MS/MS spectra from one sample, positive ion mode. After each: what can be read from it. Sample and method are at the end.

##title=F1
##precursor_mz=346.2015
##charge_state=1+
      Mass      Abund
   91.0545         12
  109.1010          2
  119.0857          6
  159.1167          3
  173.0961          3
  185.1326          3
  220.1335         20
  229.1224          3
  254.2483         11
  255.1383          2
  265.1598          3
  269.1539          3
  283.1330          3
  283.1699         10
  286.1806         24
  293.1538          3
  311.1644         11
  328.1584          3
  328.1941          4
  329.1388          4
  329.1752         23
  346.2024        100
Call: Ion formula C20H28NO4+; adduct and structure open. Retention time: 8.9 min.
Annotated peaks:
- 91.0545 C7H7+
- 109.1010 C8H13+
- 119.0857 C9H11+
- 159.1167 C12H15+
- 173.0961 C12H13O+
- 185.1326 C14H17+
- 220.1335 C13H18NO2+
- 229.1224 C15H17O2+
- 255.1383 C17H19O2+
- 265.1598 C19H21O+
- 269.1539 C18H21O2+
- 283.1330 C18H19O3+
- 283.1699 C19H23O2+
- 286.1806 C18H24NO2+
- 293.1538 C20H21O2+
- 311.1644 C20H23O3+
- 329.1752 C20H25O4+
- 346.2024 C20H28NO4+ (precursor)

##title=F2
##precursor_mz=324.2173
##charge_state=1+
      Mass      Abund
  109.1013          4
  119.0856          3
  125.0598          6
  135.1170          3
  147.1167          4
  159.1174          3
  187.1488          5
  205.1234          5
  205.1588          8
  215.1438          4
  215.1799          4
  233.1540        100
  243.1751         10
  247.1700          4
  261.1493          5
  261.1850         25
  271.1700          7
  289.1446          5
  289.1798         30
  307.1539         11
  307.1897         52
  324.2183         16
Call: Ion C18H30NO4+, likely [M+NH4]+ of C18H26O4; structure open. Retention time: 8.9 min.
Annotated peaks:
- 125.0598 C7H9O2+
- 187.1488 C14H19+
- 205.1234 C13H17O2+
- 205.1588 C14H21O+
- 233.1540 C15H21O2+
- 243.1751 C17H23O+
- 247.1700 C16H23O2+
- 261.1493 C16H21O3+
- 261.1850 C17H25O2+
- 271.1700 C18H23O2+
- 289.1798 C18H25O3+
- 324.2183 C18H30NO4+ (precursor)

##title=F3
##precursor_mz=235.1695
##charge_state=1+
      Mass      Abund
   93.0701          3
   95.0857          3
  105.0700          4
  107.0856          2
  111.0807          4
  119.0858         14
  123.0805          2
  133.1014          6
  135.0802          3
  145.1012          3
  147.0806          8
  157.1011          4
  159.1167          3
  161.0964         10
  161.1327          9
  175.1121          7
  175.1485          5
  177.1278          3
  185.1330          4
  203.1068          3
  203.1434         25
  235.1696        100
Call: Ion formula C15H23O2+; adduct and structure open. Retention time: 8.9 min.
Annotated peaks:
- 93.0701 C7H9+
- 95.0857 C7H11+
- 105.0700 C8H9+
- 107.0856 C8H11+
- 111.0807 C7H11O+
- 119.0858 C9H11+
- 123.0805 C8H11O+
- 133.1014 C10H13+
- 135.0802 C9H11O+
- 145.1012 C11H13+
- 147.0806 C10H11O+
- 157.1011 C12H13+
- 159.1167 C12H15+
- 161.0964 C11H13O+
- 161.1327 C12H17+
- 175.1121 C12H15O+
- 175.1485 C13H19+
- 177.1278 C12H17O+
- 185.1330 C14H17+
- 203.1434 C14H19O+
- 235.1696 C15H23O2+ (precursor)

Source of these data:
Source given for the study: Ocean Environmental Samples
MS platform: Q Exactive
Run details: method: Q Exactive LC-MS
Study: 220420 PlumesBlooms EnvMetabOrbi
